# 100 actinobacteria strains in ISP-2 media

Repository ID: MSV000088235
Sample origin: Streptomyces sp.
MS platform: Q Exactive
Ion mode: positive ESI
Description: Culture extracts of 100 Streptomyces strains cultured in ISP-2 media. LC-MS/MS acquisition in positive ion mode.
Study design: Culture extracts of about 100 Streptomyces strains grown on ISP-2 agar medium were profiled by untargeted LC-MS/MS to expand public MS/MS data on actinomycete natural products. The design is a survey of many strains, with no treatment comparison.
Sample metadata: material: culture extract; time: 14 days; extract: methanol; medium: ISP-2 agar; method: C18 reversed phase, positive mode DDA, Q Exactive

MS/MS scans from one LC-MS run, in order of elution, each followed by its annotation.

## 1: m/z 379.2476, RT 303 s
(107.086 : 26)[C8H11+] (109.101 : 57)[C8H13+] (121.065 : 27)[C8H9O+] (121.101 : 23)[C9H13+]
(123.117 : 100)[C9H15+] (149.096 : 40)[C10H13O+] (151.112 : 79)[C10H15O+] (177.091 : 40)[C11H13O2+]
(195.102 : 41)[C11H15O3+] (317.247 : 22)[C21H33O2+ (loss of CH2O3)]
The ion is C22H35O5+. (p = 1.00)

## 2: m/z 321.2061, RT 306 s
(123.117 : 3) (159.080 : 3) (163.075 : 6)[C10H11O2+] (181.086 : 20)[C10H13O3+]
(235.133 : 5)[C14H19O3+ (loss of C5H10O)] (279.122 : 4) (303.160 : 3) (303.195 : 100)[C19H27O3+ (loss of H2O)]
(304.199 : 8) (321.206 : 46)[C19H29O4+ precursor]
The ion is C19H29O4+. (p = 0.98)

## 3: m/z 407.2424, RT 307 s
(107.085 : 48)[C8H11+] (131.085 : 71)[C10H11+] (141.055 : 96)[C7H9O3+] (143.086 : 52)[C11H11+]
(145.101 : 58)[C11H13+] (157.101 : 82)[C12H13+] (159.117 : 48)[C12H15+] (173.133 : 100)[C13H17+]
(199.148 : 83)[C15H19+] (407.241 : 53)[C23H35O6+ precursor]
Level 4: C23H34O6 | [M+H]+.

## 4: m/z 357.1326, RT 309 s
(209.078 : 3) (245.117 : 3) (273.112 : 100)[C16H17O4+ (loss of C4H4O2)] (274.115 : 8)
(299.091 : 4) (315.122 : 12)[C18H19O5+ (loss of C2H2O)] (339.122 : 9)[C20H19O5+ (loss of H2O)] (357.133 : 27)[C20H21O6+ precursor]
The ion is C20H21O6+. (p = 0.96)

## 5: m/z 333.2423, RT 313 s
(109.101 : 43)[C8H13+] (111.080 : 37)[C7H11O+] (123.080 : 32) (133.101 : 49)[C10H13+]
(147.117 : 49)[C11H15+] (217.159 : 62)[C15H21O+] (235.169 : 99)[C15H23O2+ (loss of C6H10O)] (297.221 : 32)[C21H29O+ (loss of 2 H2O)]
(315.232 : 100)[C21H31O2+ (loss of H2O)] (333.242 : 66)[C21H33O3+ precursor]
The ion is C21H33O3+. (p = 0.99)

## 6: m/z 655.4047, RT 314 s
(105.070 : 100)[C8H9+] (119.085 : 68)[C9H11+] (131.085 : 89)[C10H11+] (133.101 : 75)[C10H13+]
(143.085 : 61)[C11H11+] (145.101 : 75)[C11H13+] (167.070 : 85)[C9H11O3+] (197.117 : 100)[C11H17O3+]
(237.112 : 63)[C13H17O4+] (241.158 : 70)[C17H21O+]
Filipin III, CCCCCC(O)C1C(=O)OC(C)C(O)C=CC=CC=CC=CC=C(C)C(O)CC(O)CC(O)CC(O)CC(O)CC(O)CC1O or a close isomer (C35H58O11, [M+H]+). (p = 0.93).
Candidates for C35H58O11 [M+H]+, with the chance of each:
11% Filipin III, CCCCCC(O)C1C(=O)OC(C)C(O)C=CC=CC=CC=CC=C(C)C(O)CC(O)CC(O)CC(O)CC(O)CC(O)CC1O
89% something else

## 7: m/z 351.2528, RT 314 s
(109.101 : 38)[C8H13+] (133.101 : 32)[C10H13+] (147.117 : 34)[C11H15+] (189.164 : 35)[C14H21+]
(217.159 : 33)[C15H21O+] (233.154 : 25)[C15H21O2+] (235.169 : 100)[C15H23O2+] (251.164 : 33)[C15H23O3+]
(315.232 : 44)[C21H31O2+ (loss of 2 H2O)] (333.242 : 33)[C21H33O3+ (loss of H2O)]
The ion is C21H35O4+. (p = 0.99)

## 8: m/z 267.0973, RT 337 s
(108.044 : 24)[C6H6NO+] (114.055 : 29)[C5H8NO2+] (123.080 : 9) (126.055 : 100)[C6H8NO2+]
(154.050 : 51)[C7H8NO3+] (194.081 : 7)[C10H12NO3+ (loss of C2H3NO2)] (203.081 : 7)[C11H11N2O2+ (loss of CH2O2 + H2O)] (221.092 : 43)[C11H13N2O3+ (loss of CH2O2)]
(249.087 : 8)[C12H13N2O4+ (loss of H2O)] (267.098 : 69)[C12H15N2O5+ precursor]
The ion is C12H15N2O5+. Class: Carboxylic acids and derivatives. (p = 1.00)

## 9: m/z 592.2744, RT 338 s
(215.107 : 2) (233.117 : 7)[C14H17O3+] (261.112 : 33)[C15H17O4+] (262.116 : 2)
(279.123 : 100)[C15H19O5+] (280.126 : 7) (465.227 : 3) (493.222 : 3)
(539.227 : 29)[C30H35O9+ (loss of 2 H2O + NH3)] (540.231 : 5)
Ion C30H42NO11+, likely [M+NH4]+ of C30H38O11; structure open. (p = 0.96)

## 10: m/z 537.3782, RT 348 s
(107.086 : 31)[C8H11+] (109.101 : 25)[C8H13+] (119.085 : 26)[C9H11+] (121.101 : 35)[C9H13+]
(133.101 : 22)[C10H13+] (147.117 : 100)[C11H15+] (149.133 : 26)[C11H17+] (185.132 : 26)[C14H17+]
(259.169 : 43)[C17H23O2+] (277.180 : 27)[C17H25O3+]
Best ion formula, uncertain: C31H53O7+. (p = 0.80)

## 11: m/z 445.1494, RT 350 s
(155.070 : 5)[C8H11O3+] (327.123 : 8)[C19H19O5+] (329.102 : 23)[C18H17O6+] (357.097 : 26)[C19H17O7+ (loss of C4H8O2)]
(357.132 : 21)[C20H21O6+ (loss of C3H4O3)] (375.108 : 6)[C19H19O8+ (loss of C4H6O)] (383.149 : 19)[C22H23O6+ (loss of CH2O3)] (384.083 : 15)[C20H16O8+•]
(427.138 : 16)[C23H23O8+ (loss of H2O)] (445.149 : 100)[C23H25O9+ precursor]
The ion is C23H25O9+. (p = 0.96)

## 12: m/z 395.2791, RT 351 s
(107.085 : 40)[C8H11+] (109.101 : 38)[C8H13+] (121.101 : 25)[C9H13+] (123.117 : 53)[C9H15+]
(133.101 : 30)[C10H13+] (147.117 : 28)[C11H15+] (149.132 : 100)[C11H17+] (189.164 : 67)[C14H21+]
(207.174 : 58)[C14H23O+] (277.180 : 64)[C17H25O3+]
The ion is C23H39O5+. (p = 0.99)

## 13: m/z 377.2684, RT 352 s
(107.085 : 41)[C8H11+] (109.101 : 100)[C8H13+] (121.101 : 37)[C9H13+] (123.080 : 34)
(123.117 : 45)[C9H15+] (133.101 : 42)[C10H13+] (147.117 : 33)[C11H15+] (189.164 : 47)[C14H21+]
(277.180 : 84)[C17H25O3+] (341.247 : 35)[C23H33O2+ (loss of 2 H2O)]
The ion is C23H37O4+. (p = 0.98)

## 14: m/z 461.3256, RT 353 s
(109.101 : 34)[C8H13+] (119.086 : 44)[C9H11+] (121.101 : 100)[C9H13+] (139.112 : 67)[C9H15O+]
(147.117 : 44)[C11H15+] (157.122 : 50)[C9H17O2+] (173.132 : 37)[C13H17+] (175.112 : 42)[C12H15O+]
(193.122 : 50)[C12H17O2+] (219.138 : 53)[C14H19O2+]
The ion is C28H45O5+. (p = 0.93)

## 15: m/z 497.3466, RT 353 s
(109.101 : 24)[C8H13+] (121.101 : 21)[C9H13+] (149.132 : 43)[C11H17+] (167.143 : 49)[C11H19O+]
(173.132 : 34)[C13H17+] (185.154 : 30)[C11H21O2+] (193.122 : 23)[C12H17O2+] (201.127 : 27)[C14H17O+]
(207.174 : 25)[C14H23O+] (219.138 : 100)[C14H19O2+]
The ion is C28H49O7+. This ion alone may not settle the call. (p = 0.93)

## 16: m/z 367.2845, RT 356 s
(107.085 : 13)[C8H11+] (109.101 : 62)[C8H13+] (121.101 : 13)[C9H13+] (123.117 : 16)[C9H15+]
(125.096 : 24)[C8H13O+] (127.112 : 37)[C8H15O+] (137.132 : 15)[C10H17+] (149.133 : 29)[C11H17+]
(167.143 : 27)[C11H19O+] (183.138 : 100)[C11H19O2+]
Best ion formula, uncertain: C22H39O4+. (p = 0.85)

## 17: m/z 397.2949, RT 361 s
(107.086 : 32)[C8H11+] (109.101 : 37)[C8H13+] (121.101 : 22)[C9H13+] (123.117 : 45)[C9H15+]
(133.101 : 22)[C10H13+] (149.133 : 100)[C11H17+] (189.164 : 56)[C14H21+] (207.174 : 54)[C14H23O+]
(263.201 : 34)[C17H27O2+] (279.195 : 43)[C17H27O3+]
Best ion formula, uncertain: C23H41O5+. (p = 0.76)

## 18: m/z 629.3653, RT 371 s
(303.157 : 22)[C16H24NaO4+] (363.214 : 34)[C19H32NaO5+] (401.194 : 15) (445.219 : 50)[C23H34NaO7+]
(487.303 : 100)[C27H44NaO6+] (488.306 : 19) (585.376 : 30)[C33H54NaO7+ (loss of CO2)] (593.344 : 10)
(611.356 : 9)[C34H52NaO8+ (loss of H2O)] (629.366 : 90)[C34H54NaO9+ precursor]
Ion C34H54NaO9+, likely [M+Na]+ of C34H54O9; structure open. (p = 0.99)

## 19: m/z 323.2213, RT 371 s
(107.086 : 20)[C8H11+] (109.101 : 100)[C8H13+] (121.065 : 22)[C8H9O+] (121.101 : 15)[C9H13+]
(123.117 : 97)[C9H15+] (127.112 : 16)[C8H15O+] (149.133 : 27)[C11H17+] (151.112 : 27)[C10H15O+]
(167.143 : 43)[C11H19O+] (305.211 : 14)[C19H29O3+ (loss of H2O)]
The ion is C19H31O4+. (p = 1.00)

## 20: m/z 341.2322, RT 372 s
(109.101 : 100)[C8H13+] (121.065 : 13)[C8H9O+] (123.117 : 39)[C9H15+] (127.112 : 83)[C8H15O+]
(149.132 : 12)[C11H17+] (151.112 : 17)[C10H15O+] (167.143 : 57)[C11H19O+] (179.107 : 33)[C11H15O2+]
(219.138 : 34) (305.211 : 43)[C19H29O3+ (loss of 2 H2O)]
Best ion formula, uncertain: C19H33O5+. (p = 0.81)
